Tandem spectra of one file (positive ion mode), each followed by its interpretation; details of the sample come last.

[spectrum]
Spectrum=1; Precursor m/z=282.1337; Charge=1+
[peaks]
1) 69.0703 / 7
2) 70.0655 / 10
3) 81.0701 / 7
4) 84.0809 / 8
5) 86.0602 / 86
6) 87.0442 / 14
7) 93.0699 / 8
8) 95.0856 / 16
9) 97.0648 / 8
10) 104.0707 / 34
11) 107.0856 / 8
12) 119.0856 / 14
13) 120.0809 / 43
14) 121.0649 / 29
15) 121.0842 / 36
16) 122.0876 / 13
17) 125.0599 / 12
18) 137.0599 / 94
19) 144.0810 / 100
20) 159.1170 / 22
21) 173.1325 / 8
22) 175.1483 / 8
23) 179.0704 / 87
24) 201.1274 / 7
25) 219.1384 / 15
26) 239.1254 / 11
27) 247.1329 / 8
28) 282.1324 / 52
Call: Likely formula C14H19NO5 ([M+H]+, ion C14H20NO5+). Confidence 0.98. RT 2.3 min.
Peak formulas, by exact mass: 69.0703 = C5H9+; 70.0655 = C4H8N+; 81.0701 = C6H9+; 84.0809 = C5H10N+; 86.0602 = C4H8NO+; 87.0442 = C4H7O2+; 93.0699 = C7H9+; 95.0856 = C7H11+; 97.0648 = C6H9O+; 104.0707 = C4H10NO2+; 107.0856 = C8H11+; 119.0856 = C9H11+; 120.0809 = C8H10N+; 121.0649 = C8H9O+; 125.0599 = C7H9O2+; 137.0599 = C8H9O2+; 144.0810 = C10H10N+; 159.1170 = C12H15+; 173.1325 = C13H17+; 175.1483 = C13H19+; 179.0704 = C10H11O3+; 282.1324 = C14H20NO5+ precursor
Candidates for C14H19NO5 [M+H]+, with the chance of each: COc1cc(CCC(=O)NCCCC(=O)O)ccc1O, p=0.44; none of these, p=0.56

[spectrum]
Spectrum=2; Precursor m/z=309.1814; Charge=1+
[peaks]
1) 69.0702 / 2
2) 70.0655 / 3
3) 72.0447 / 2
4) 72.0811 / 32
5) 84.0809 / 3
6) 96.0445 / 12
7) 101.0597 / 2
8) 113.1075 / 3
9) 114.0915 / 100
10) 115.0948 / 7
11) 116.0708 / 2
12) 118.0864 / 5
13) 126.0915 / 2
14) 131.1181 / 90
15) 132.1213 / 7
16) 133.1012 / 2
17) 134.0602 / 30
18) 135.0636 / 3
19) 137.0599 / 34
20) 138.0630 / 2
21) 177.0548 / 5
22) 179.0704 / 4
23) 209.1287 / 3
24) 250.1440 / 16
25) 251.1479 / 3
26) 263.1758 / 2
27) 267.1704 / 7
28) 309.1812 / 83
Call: Likely formula C16H24N2O4 ([M+H]+, ion C16H25N2O4+). Class: Phenols. Confidence 0.98. RT 2.3 min.
Peak formulas, by exact mass: 72.0811 = C4H10N+; 96.0445 = C5H6NO+; 114.0915 = C6H12NO+; 118.0864 = C5H12NO2+; 131.1181 = C6H15N2O+; 134.0602 = C8H8NO+; 137.0599 = C8H9O2+; 177.0548 = C10H9O3+; 250.1440 = C14H20NO3+; 267.1704 = C14H23N2O3+; 309.1812 = C16H25N2O4+ precursor
Candidates for C16H24N2O4 [M+H]+, with the chance of each: COc1cc(CCC(=O)NCCCCNC(C)=O)ccc1O (in silico), p=0.22; none of these, p=0.78

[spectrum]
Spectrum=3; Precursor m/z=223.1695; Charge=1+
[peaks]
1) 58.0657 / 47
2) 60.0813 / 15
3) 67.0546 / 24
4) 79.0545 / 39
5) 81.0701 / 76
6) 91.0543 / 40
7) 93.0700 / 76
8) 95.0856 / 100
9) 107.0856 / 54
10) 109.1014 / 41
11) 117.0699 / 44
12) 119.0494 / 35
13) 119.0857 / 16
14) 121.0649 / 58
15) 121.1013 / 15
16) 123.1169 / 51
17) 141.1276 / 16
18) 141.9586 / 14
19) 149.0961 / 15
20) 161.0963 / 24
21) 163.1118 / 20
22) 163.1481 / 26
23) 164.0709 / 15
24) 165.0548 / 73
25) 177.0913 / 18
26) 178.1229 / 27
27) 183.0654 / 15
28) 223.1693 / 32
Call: Composition C14H23O2+; not identified further. Confidence 0.99. RT 2.4 min.
Peak formulas, by exact mass: 67.0546 = C5H7+; 79.0545 = C6H7+; 81.0701 = C6H9+; 91.0543 = C7H7+; 93.0700 = C7H9+; 95.0856 = C7H11+; 107.0856 = C8H11+; 109.1014 = C8H13+; 117.0699 = C9H9+; 119.0494 = C8H7O+; 119.0857 = C9H11+; 121.0649 = C8H9O+; 123.1169 = C9H15+; 141.1276 = C9H17O+; 149.0961 = C10H13O+; 161.0963 = C11H13O+; 163.1118 = C11H15O+; 163.1481 = C12H19+; 223.1693 = C14H23O2+ precursor
Candidates for C14H22O2 [M+H]+, with the chance of each: 14-methyl-1-oxacyclotetradeca-3,5-dien-2-one, CC1CCCCCCCC=CC=CC(=O)O1, p=0.05; 13-ethyl-1-oxacyclotrideca-6,9-dien-2-one, CCC1CCC=CCC=CCCCC(=O)O1, p=0.04; none of these, p=0.91

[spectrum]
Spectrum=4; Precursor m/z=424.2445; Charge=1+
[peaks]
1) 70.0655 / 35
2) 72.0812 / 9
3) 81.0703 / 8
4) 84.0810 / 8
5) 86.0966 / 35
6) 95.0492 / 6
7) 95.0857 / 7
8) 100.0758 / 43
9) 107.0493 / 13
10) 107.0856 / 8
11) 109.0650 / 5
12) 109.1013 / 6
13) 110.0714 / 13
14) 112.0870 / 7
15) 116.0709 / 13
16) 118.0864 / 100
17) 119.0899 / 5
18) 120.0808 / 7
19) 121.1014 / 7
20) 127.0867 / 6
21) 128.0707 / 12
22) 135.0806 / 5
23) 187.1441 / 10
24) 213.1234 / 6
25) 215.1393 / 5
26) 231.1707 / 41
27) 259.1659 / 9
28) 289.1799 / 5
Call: Likely formula C21H33N3O6 ([M+H]+, ion C21H34N3O6+). Class: Carboxylic acids and derivatives. Confidence 0.92. RT 2.6 min.
Peak formulas, by exact mass: 70.0655 = C4H8N+; 72.0812 = C4H10N+; 81.0703 = C6H9+; 84.0810 = C5H10N+; 86.0966 = C5H12N+; 95.0492 = C6H7O+; 95.0857 = C7H11+; 100.0758 = C5H10NO+; 107.0493 = C7H7O+; 107.0856 = C8H11+; 109.0650 = C7H9O+; 109.1013 = C8H13+; 110.0714 = C5H8N3+; 112.0870 = C5H10N3+; 116.0709 = C5H10NO2+; 118.0864 = C5H12NO2+; 120.0808 = C8H10N+; 127.0867 = C6H11N2O+; 128.0707 = C6H10NO2+; 135.0806 = C9H11O+; 187.1441 = C9H19N2O2+; 213.1234 = C10H17N2O3+; 215.1393 = C10H19N2O3+; 231.1707 = C11H23N2O3+; 259.1659 = C12H23N2O4+; 289.1799 = C18H25O3+

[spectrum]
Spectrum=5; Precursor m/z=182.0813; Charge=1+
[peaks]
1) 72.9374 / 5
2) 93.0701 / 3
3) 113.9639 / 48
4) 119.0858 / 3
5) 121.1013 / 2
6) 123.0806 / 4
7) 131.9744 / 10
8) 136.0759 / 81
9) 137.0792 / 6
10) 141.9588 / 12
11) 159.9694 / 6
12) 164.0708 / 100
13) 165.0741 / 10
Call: Composition C9H12NO3+; not identified further. May be an in-source fragment. Confidence 0.99. RT 2.8 min.
Peak formulas, by exact mass: 123.0806 = C8H11O+; 136.0759 = C8H10NO+; 164.0708 = C9H10NO2+

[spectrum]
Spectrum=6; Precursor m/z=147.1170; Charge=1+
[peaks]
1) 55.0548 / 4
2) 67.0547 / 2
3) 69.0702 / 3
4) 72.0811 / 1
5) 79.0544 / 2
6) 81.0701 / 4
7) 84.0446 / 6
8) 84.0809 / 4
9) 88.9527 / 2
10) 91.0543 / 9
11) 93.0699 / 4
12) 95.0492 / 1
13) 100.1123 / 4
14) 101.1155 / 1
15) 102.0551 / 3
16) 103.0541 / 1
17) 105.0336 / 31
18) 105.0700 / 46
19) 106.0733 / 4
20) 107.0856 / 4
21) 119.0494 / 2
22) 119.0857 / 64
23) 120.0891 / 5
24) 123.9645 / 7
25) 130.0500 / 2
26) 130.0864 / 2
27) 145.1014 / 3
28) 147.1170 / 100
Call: Composition C11H15+; not identified further. May be an in-source fragment. Confidence 0.99. RT 2.4 min.
Peak formulas, by exact mass: 55.0548 = C4H7+; 69.0702 = C5H9+; 81.0701 = C6H9+; 91.0543 = C7H7+; 93.0699 = C7H9+; 105.0700 = C8H9+; 107.0856 = C8H11+; 119.0857 = C9H11+; 147.1170 = C11H15+ precursor

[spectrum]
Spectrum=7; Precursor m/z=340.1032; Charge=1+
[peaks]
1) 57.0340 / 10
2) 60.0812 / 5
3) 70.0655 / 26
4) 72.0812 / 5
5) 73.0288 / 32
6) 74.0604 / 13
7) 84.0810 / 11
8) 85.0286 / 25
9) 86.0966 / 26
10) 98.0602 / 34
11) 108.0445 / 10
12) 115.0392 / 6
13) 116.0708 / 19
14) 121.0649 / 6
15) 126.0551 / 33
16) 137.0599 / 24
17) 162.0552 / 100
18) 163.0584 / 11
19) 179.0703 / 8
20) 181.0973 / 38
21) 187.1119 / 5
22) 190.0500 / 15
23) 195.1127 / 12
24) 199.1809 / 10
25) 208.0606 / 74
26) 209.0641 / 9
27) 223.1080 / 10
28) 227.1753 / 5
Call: Likely formula C15H17NO8 ([M+H]+, ion C15H18NO8+). Confidence 0.99. RT 2.2 min.
Peak formulas, by exact mass: 57.0340 = C3H5O+; 60.0812 = C3H10N+; 70.0655 = C4H8N+; 72.0812 = C4H10N+; 73.0288 = C3H5O2+; 74.0604 = C3H8NO+; 84.0810 = C5H10N+; 85.0286 = C4H5O2+; 86.0966 = C5H12N+; 98.0602 = C5H8NO+; 108.0445 = C6H6NO+; 115.0392 = C5H7O3+; 116.0708 = C5H10NO2+; 121.0649 = C8H9O+; 126.0551 = C6H8NO2+; 137.0599 = C8H9O2+; 162.0552 = C9H8NO2+; 179.0703 = C10H11O3+; 187.1119 = C13H15O+; 190.0500 = C10H8NO3+; 208.0606 = C10H10NO4+

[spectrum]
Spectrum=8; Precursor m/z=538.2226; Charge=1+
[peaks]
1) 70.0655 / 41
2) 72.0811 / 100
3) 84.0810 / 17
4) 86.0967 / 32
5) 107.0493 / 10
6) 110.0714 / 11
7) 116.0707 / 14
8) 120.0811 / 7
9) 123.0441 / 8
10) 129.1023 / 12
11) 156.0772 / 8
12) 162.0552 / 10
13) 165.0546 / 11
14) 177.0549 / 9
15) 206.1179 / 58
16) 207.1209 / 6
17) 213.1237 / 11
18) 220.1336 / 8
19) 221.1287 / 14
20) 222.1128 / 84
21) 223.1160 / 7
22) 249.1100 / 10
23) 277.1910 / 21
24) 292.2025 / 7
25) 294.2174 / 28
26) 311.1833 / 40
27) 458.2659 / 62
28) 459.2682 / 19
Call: Likely formula C25H35N3O8S ([M+H]+, ion C25H36N3O8S+). Confidence 0.90. RT 2.4 min.
Peak formulas, by exact mass: 70.0655 = C4H8N+; 72.0811 = C4H10N+; 84.0810 = C5H10N+; 86.0967 = C5H12N+; 107.0493 = C7H7O+; 110.0714 = C5H8N3+; 116.0707 = C5H10NO2+; 120.0811 = C8H10N+; 123.0441 = C7H7O2+; 129.1023 = C6H13N2O+; 156.0772 = C6H10N3O2+; 162.0552 = C9H8NO2+; 165.0546 = C9H9O3+; 177.0549 = C10H9O3+; 206.1179 = C12H16NO2+; 213.1237 = C10H17N2O3+; 220.1336 = C13H18NO2+; 221.1287 = C12H17N2O2+; 222.1128 = C12H16NO3+; 277.1910 = C16H25N2O2+; 292.2025 = C16H26N3O2+; 294.2174 = C16H28N3O2+; 311.1833 = C21H27S+; 458.2659 = C25H36N3O5+

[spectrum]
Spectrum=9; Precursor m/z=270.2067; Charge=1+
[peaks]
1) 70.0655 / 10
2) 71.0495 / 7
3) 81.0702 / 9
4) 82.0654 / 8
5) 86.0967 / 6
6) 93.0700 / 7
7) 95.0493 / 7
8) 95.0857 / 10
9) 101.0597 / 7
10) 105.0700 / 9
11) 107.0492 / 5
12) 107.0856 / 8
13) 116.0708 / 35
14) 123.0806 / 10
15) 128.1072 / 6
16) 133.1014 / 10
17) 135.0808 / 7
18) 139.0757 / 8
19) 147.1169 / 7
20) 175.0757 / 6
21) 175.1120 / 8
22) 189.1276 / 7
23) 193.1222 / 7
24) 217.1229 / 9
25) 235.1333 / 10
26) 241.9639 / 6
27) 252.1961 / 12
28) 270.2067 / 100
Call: Composition C15H28NO3+; not identified further. Confidence 0.92. RT 2.6 min.
Peak formulas, by exact mass: 70.0655 = C4H8N+; 71.0495 = C4H7O+; 81.0702 = C6H9+; 82.0654 = C5H8N+; 86.0967 = C5H12N+; 93.0700 = C7H9+; 95.0493 = C6H7O+; 95.0857 = C7H11+; 101.0597 = C5H9O2+; 105.0700 = C8H9+; 107.0492 = C7H7O+; 107.0856 = C8H11+; 116.0708 = C5H10NO2+; 123.0806 = C8H11O+; 128.1072 = C7H14NO+; 135.0808 = C9H11O+; 139.0757 = C8H11O2+; 147.1169 = C11H15+; 175.1120 = C12H15O+; 189.1276 = C13H17O+; 193.1222 = C12H17O2+; 252.1961 = C15H26NO2+; 270.2067 = C15H28NO3+ precursor

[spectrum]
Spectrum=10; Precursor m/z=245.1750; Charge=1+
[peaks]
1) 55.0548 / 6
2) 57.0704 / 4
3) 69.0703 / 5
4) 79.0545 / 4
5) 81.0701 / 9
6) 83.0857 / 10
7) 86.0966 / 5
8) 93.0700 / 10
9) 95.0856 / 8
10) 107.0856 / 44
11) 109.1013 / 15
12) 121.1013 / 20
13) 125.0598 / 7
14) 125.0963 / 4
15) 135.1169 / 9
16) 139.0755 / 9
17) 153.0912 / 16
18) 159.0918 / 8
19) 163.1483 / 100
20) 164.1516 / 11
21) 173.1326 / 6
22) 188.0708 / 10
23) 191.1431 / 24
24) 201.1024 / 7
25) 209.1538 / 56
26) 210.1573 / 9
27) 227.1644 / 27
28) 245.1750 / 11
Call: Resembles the [M+H]+ spectrum of 3-hydroxylauric acid (CCCCCCCCCC(O)CC(=O)O, m/z 217.1798); the precursor differs by +CO. So [M+H]+ of C13H24O4. The link is tentative. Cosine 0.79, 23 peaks. RT 2.7 min.
Peak formulas, by exact mass: 79.0545 = C6H7+; 81.0701 = C6H9+; 83.0857 = C6H11+; 93.0700 = C7H9+; 95.0856 = C7H11+; 107.0856 = C8H11+; 109.1013 = C8H13+; 125.0598 = C7H9O2+; 125.0963 = C8H13O+; 163.1483 = C12H19+; 191.1431 = C13H19O+; 209.1538 = C13H21O2+; 227.1644 = C13H23O3+; 245.1750 = C13H25O4+ precursor

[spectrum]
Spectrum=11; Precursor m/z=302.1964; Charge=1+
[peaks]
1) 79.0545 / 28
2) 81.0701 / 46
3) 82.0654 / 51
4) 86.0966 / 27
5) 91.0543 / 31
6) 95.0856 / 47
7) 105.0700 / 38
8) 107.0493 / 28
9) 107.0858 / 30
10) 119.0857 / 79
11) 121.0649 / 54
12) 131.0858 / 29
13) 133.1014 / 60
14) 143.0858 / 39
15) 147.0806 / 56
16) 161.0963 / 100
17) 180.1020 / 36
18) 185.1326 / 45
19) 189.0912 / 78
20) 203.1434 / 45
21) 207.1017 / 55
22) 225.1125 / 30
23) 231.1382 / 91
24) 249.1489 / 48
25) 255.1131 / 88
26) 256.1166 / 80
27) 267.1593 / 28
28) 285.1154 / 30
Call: Composition C15H28NO5+; not identified further. Confidence 0.99. RT 2.7 min.
Peak formulas, by exact mass: 79.0545 = C6H7+; 81.0701 = C6H9+; 91.0543 = C7H7+; 95.0856 = C7H11+; 105.0700 = C8H9+; 107.0493 = C7H7O+; 107.0858 = C8H11+; 119.0857 = C9H11+; 121.0649 = C8H9O+; 131.0858 = C10H11+; 143.0858 = C11H11+; 147.0806 = C10H11O+; 161.0963 = C11H13O+; 185.1326 = C14H17+; 189.0912 = C12H13O2+; 203.1434 = C14H19O+; 207.1017 = C12H15O3+; 225.1125 = C12H17O4+; 231.1382 = C15H19O2+; 249.1489 = C15H21O3+; 267.1593 = C15H23O4+

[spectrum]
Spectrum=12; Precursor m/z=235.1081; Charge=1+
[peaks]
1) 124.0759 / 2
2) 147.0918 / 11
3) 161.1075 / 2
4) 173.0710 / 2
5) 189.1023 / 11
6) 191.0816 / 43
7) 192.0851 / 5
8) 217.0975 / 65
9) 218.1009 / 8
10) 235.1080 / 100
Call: Composition C12H15N2O3+; not identified further. Confidence 1.00. RT 2.6 min.
Peak formulas, by exact mass: 147.0918 = C9H11N2+; 189.1023 = C11H13N2O+; 191.0816 = C10H11N2O2+; 217.0975 = C12H13N2O2+; 235.1080 = C12H15N2O3+ precursor

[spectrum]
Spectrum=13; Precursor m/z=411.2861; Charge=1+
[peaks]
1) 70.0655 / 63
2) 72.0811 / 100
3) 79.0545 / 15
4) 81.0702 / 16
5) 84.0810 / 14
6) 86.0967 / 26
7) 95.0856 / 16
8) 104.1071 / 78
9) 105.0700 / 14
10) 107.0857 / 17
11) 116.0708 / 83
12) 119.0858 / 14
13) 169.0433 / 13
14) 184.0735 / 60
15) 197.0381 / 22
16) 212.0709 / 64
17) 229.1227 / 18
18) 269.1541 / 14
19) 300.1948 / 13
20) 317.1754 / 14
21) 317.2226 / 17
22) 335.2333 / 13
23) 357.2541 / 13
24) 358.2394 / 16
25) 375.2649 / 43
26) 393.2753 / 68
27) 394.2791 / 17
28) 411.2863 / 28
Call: Level 4: C22H38N2O5 | [M+H]+. RT 2.5 min.
Peak formulas, by exact mass: 70.0655 = C4H8N+; 72.0811 = C4H10N+; 79.0545 = C6H7+; 81.0702 = C6H9+; 84.0810 = C5H10N+; 86.0967 = C5H12N+; 95.0856 = C7H11+; 104.1071 = C5H14NO+; 105.0700 = C8H9+; 107.0857 = C8H11+; 116.0708 = C5H10NO2+; 119.0858 = C9H11+; 184.0735 = C9H12O4+•; 212.0709 = C13H10NO2+; 317.2226 = C19H29N2O2+; 335.2333 = C19H31N2O3+; 357.2541 = C22H33N2O2+; 375.2649 = C22H35N2O3+; 393.2753 = C22H37N2O4+; 411.2863 = C22H39N2O5+ precursor

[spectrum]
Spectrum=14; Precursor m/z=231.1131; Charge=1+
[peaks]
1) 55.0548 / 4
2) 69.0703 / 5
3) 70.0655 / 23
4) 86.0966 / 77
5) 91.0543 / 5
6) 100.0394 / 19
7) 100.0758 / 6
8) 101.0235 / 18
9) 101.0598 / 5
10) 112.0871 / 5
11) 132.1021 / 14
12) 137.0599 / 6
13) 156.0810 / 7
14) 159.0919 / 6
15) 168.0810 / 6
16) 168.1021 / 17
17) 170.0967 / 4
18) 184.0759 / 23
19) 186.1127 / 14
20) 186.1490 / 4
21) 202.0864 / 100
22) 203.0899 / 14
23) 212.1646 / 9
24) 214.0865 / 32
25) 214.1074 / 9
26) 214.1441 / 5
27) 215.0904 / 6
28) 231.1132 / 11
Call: Likely formula C13H14N2O2 ([M+H]+, ion C13H15N2O2+). Confidence 0.90. RT 2.4 min.
Peak formulas, by exact mass: 69.0703 = C5H9+; 70.0655 = C4H8N+; 91.0543 = C7H7+; 100.0394 = C4H6NO2+; 100.0758 = C5H10NO+; 101.0598 = C5H9O2+; 137.0599 = C8H9O2+; 156.0810 = C11H10N+; 159.0919 = C10H11N2+; 168.0810 = C12H10N+; 170.0967 = C12H12N+; 184.0759 = C12H10NO+; 202.0864 = C12H12NO2+; 214.0865 = C13H12NO2+; 231.1132 = C13H15N2O2+ precursor
Candidates for C13H14N2O2 [M+H]+, with the chance of each: 2-{1H,2H,3H,4H,9H-pyrido[3,4-b]indol-1-yl}acetic acid, O=C(O)CC1NCCc2c1[nH]c1ccccc21, p=0.17; CC1(C(=O)O)NCCc2c1[nH]c1ccccc21, p=0.11; CC1NCC(C(=O)O)c2c1[nH]c1ccccc21, p=0.06; none of these, p=0.66

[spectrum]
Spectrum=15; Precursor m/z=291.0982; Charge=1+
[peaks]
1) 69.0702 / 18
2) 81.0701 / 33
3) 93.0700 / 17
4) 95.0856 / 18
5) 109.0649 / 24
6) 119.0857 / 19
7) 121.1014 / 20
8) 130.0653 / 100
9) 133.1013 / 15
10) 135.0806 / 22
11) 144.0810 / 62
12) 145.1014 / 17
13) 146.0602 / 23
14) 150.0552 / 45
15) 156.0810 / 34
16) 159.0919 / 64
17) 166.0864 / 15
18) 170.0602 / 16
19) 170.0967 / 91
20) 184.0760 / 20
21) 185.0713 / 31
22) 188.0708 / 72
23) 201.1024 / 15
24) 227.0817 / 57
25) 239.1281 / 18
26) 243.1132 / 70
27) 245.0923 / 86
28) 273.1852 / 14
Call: Likely formula C14H14N2O5 ([M+H]+, ion C14H15N2O5+). Confidence 0.92. RT 2.7 min.
Peak formulas, by exact mass: 69.0702 = C5H9+; 81.0701 = C6H9+; 93.0700 = C7H9+; 95.0856 = C7H11+; 109.0649 = C7H9O+; 119.0857 = C9H11+; 130.0653 = C9H8N+; 135.0806 = C9H11O+; 144.0810 = C10H10N+; 145.1014 = C11H13+; 146.0602 = C9H8NO+; 150.0552 = C8H8NO2+; 156.0810 = C11H10N+; 159.0919 = C10H11N2+; 166.0864 = C9H12NO2+; 170.0602 = C11H8NO+; 170.0967 = C12H12N+; 184.0760 = C12H10NO+; 185.0713 = C11H9N2O+; 188.0708 = C11H10NO2+; 201.1024 = C12H13N2O+; 227.0817 = C13H11N2O2+; 245.0923 = C13H13N2O3+
Candidates for C14H14N2O5 [M+H]+, with the chance of each: Malonyltryptophan, O=C(O)CC(=O)NC(Cc1c[nH]c2ccccc12)C(=O)O, p=0.11; O=C(CO)C(=O)NC(Cc1c[nH]c2ccccc12)C(=O)O (in silico), p=0.03; none of these, p=0.86

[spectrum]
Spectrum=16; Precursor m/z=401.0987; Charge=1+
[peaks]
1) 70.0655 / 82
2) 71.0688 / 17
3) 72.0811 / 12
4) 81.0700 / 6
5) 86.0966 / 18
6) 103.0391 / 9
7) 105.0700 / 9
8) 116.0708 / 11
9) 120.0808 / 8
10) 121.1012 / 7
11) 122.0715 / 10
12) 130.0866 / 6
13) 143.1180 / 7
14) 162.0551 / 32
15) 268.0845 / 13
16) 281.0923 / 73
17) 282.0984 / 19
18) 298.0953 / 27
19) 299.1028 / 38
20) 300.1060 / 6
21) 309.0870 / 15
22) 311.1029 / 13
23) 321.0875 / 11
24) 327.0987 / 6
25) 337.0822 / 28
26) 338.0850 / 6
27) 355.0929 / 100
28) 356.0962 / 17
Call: Formula C19H16N2O8 ([M+H]+), rings plus double bonds: 13. No structure assigned. RT 2.7 min.
Peak formulas, by exact mass: 70.0655 = C4H8N+; 81.0700 = C6H9+; 103.0391 = C4H7O3+; 105.0700 = C8H9+; 116.0708 = C5H10NO2+; 120.0808 = C8H10N+; 162.0551 = C9H8NO2+; 268.0845 = C15H12N2O3+•; 281.0923 = C16H13N2O3+; 298.0953 = C16H14N2O4+•; 299.1028 = C16H15N2O4+; 309.0870 = C17H13N2O4+; 311.1029 = C17H15N2O4+; 321.0875 = C18H13N2O4+; 327.0987 = C17H15N2O5+; 337.0822 = C18H13N2O5+; 355.0929 = C18H15N2O6+

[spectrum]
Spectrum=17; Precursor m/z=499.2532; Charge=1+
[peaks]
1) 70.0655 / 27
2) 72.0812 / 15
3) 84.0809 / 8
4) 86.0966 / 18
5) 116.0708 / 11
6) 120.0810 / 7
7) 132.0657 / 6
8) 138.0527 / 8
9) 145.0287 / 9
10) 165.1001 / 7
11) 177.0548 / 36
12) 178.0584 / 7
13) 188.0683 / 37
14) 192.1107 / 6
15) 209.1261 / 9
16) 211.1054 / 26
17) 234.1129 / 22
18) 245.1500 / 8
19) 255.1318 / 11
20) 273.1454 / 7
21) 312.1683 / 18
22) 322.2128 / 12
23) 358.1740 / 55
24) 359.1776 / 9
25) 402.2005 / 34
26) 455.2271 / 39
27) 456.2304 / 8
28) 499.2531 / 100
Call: Likely formula C24H36N4O6 ([M+Na]+, ion C24H36N4NaO6+). Confidence 0.98. RT 2.7 min.
Peak formulas, by exact mass: 70.0655 = C4H8N+; 72.0812 = C4H10N+; 84.0809 = C5H10N+; 86.0966 = C5H12N+; 116.0708 = C5H10NO2+; 120.0810 = C8H10N+; 132.0657 = C5H10NO3+; 138.0527 = C5H9NNaO2+; 145.0287 = C9H5O2+; 165.1001 = C7H14N2NaO+; 177.0548 = C10H9O3+; 188.0683 = C9H11NNaO2+; 192.1107 = C8H15N3NaO+; 209.1261 = C9H18N2NaO2+; 211.1054 = C8H16N2NaO3+; 234.1129 = C13H16NO3+; 245.1500 = C11H21N2O4+; 255.1318 = C10H20N2NaO4+; 273.1454 = C12H21N2O5+; 312.1683 = C16H23N3NaO2+; 322.2128 = C17H28N3O3+; 358.1740 = C17H25N3NaO4+; 402.2005 = C19H29N3NaO5+; 455.2271 = C22H32N4NaO5+; 499.2531 = C24H36N4NaO6+ precursor
Candidates for C24H36N4O6 [M+Na]+, with the chance of each: CCC(C)C(NC(=O)C(N)C(C)O)C(=O)NC(Cc1ccccc1)C(=O)N1CCCC1C(=O)O (in silico), p=0.09; CC(C)CC(NC(=O)C(N)C(C)O)C(=O)NC(Cc1ccccc1)C(=O)N1CCCC1C(=O)O (in silico), p=0.05; none of these, p=0.86

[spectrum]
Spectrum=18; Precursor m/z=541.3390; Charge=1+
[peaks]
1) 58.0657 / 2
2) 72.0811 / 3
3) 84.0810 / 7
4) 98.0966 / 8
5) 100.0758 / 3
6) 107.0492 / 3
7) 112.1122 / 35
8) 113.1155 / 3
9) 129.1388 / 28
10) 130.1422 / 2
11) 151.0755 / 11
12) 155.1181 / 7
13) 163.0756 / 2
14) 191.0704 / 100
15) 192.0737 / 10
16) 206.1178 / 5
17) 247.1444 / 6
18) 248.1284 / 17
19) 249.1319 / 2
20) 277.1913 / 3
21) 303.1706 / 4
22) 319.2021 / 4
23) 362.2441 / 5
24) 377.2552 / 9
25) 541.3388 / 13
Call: Likely formula C30H44N4O5 ([M+H]+, ion C30H45N4O5+). Confidence 0.90. RT 2.4 min.
Peak formulas, by exact mass: 84.0810 = C5H10N+; 98.0966 = C6H12N+; 112.1122 = C7H14N+; 129.1388 = C7H17N2+; 151.0755 = C9H11O2+; 155.1181 = C8H15N2O+; 191.0704 = C11H11O3+; 206.1178 = C12H16NO2+; 247.1444 = C14H19N2O2+; 248.1284 = C14H18NO3+; 362.2441 = C20H32N3O3+; 377.2552 = C20H33N4O3+; 541.3388 = C30H45N4O5+ precursor

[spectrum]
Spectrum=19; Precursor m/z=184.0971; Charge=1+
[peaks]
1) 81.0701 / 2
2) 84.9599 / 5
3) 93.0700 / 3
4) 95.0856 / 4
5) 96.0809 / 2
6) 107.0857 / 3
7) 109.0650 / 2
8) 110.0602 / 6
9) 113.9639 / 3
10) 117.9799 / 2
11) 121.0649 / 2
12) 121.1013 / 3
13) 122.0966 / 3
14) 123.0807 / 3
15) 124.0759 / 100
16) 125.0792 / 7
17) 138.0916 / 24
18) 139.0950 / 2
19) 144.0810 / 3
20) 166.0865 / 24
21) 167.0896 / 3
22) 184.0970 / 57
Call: Likely formula C9H13NO3 ([M+H]+, ion C9H14NO3+). Confidence 0.90. RT 2.3 min.
Peak formulas, by exact mass: 110.0602 = C6H8NO+; 124.0759 = C7H10NO+; 138.0916 = C8H12NO+; 166.0865 = C9H12NO2+; 184.0970 = C9H14NO3+ precursor
Candidates for C9H13NO3 [M+H]+, with the chance of each: CC1(C)OC(=O)C2C(=O)NCCC21, p=0.07; O=C(O)CC12CCCN1C(=O)CC2 (in silico), p=0.04; none of these, p=0.89

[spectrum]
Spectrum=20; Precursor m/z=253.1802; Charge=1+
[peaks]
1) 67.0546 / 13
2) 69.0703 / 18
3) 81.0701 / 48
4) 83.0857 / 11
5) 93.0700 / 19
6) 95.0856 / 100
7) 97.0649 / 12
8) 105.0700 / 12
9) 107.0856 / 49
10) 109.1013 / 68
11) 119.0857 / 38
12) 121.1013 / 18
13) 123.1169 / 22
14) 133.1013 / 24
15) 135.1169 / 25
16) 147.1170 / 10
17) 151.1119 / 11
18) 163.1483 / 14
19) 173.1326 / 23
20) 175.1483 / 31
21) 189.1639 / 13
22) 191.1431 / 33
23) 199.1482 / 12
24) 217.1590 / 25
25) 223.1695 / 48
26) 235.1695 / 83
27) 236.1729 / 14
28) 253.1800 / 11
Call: Likely formula C15H24O3 ([M+H]+, ion C15H25O3+). Confidence 0.88. RT 2.4 min.
Peak formulas, by exact mass: 67.0546 = C5H7+; 69.0703 = C5H9+; 81.0701 = C6H9+; 83.0857 = C6H11+; 93.0700 = C7H9+; 95.0856 = C7H11+; 97.0649 = C6H9O+; 105.0700 = C8H9+; 107.0856 = C8H11+; 109.1013 = C8H13+; 119.0857 = C9H11+; 123.1169 = C9H15+; 147.1170 = C11H15+; 151.1119 = C10H15O+; 163.1483 = C12H19+; 173.1326 = C13H17+; 175.1483 = C13H19+; 189.1639 = C14H21+; 191.1431 = C13H19O+; 199.1482 = C15H19+; 217.1590 = C15H21O+; 223.1695 = C14H23O2+; 235.1695 = C15H23O2+; 253.1800 = C15H25O3+ precursor

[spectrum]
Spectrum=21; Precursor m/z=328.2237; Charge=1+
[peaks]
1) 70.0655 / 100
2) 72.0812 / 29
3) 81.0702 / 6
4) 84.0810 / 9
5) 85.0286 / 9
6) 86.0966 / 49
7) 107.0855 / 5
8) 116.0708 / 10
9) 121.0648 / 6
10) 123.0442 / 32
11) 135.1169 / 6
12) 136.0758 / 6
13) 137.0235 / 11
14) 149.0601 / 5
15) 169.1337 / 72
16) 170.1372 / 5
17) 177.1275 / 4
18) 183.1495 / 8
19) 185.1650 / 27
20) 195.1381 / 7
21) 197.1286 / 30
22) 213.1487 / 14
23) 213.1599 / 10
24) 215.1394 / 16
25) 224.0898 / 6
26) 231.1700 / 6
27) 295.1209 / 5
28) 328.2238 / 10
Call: Likely formula C16H29N3O4 ([M+H]+, ion C16H30N3O4+). Confidence 0.97. RT 2.2 min.
Peak formulas, by exact mass: 70.0655 = C4H8N+; 72.0812 = C4H10N+; 81.0702 = C6H9+; 84.0810 = C5H10N+; 85.0286 = C4H5O2+; 86.0966 = C5H12N+; 107.0855 = C8H11+; 116.0708 = C5H10NO2+; 121.0648 = C8H9O+; 123.0442 = C7H7O2+; 136.0758 = C8H10NO+; 137.0235 = C7H5O3+; 149.0601 = C9H9O2+; 169.1337 = C9H17N2O+; 177.1275 = C12H17O+; 183.1495 = C10H19N2O+; 185.1650 = C10H21N2O+; 195.1381 = C12H19O2+; 197.1286 = C10H17N2O2+; 213.1487 = C12H21O3+; 213.1599 = C11H21N2O2+; 215.1394 = C10H19N2O3+; 231.1700 = C11H23N2O3+; 328.2238 = C16H30N3O4+ precursor

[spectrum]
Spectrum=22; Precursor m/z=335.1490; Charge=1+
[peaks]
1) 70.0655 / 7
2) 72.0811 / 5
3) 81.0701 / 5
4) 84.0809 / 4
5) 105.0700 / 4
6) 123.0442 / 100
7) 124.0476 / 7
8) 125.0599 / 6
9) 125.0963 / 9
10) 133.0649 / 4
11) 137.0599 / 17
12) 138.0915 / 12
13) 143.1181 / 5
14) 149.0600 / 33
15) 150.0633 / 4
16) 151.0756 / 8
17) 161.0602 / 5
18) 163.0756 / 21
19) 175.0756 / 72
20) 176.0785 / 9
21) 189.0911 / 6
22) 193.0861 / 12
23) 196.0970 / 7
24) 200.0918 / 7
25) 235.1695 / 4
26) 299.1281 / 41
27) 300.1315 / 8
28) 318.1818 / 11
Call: Likely formula C18H22O6 ([M+H]+, ion C18H23O6+). Confidence 0.93. RT 2.4 min.
Peak formulas, by exact mass: 81.0701 = C6H9+; 105.0700 = C8H9+; 123.0442 = C7H7O2+; 125.0599 = C7H9O2+; 125.0963 = C8H13O+; 133.0649 = C9H9O+; 137.0599 = C8H9O2+; 149.0600 = C9H9O2+; 151.0756 = C9H11O2+; 161.0602 = C10H9O2+; 163.0756 = C10H11O2+; 175.0756 = C11H11O2+; 189.0911 = C12H13O2+; 193.0861 = C11H13O3+; 235.1695 = C15H23O2+; 299.1281 = C18H19O4+

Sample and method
Source: Mus musculus
Acquired on: Q Exactive
Preparation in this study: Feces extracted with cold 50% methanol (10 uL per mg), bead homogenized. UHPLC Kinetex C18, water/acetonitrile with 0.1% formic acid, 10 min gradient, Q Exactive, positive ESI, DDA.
Method: C18 positive mode DDA Q Exactive
Material: feces
Project: Maternal Infant Mouse Antibiotics
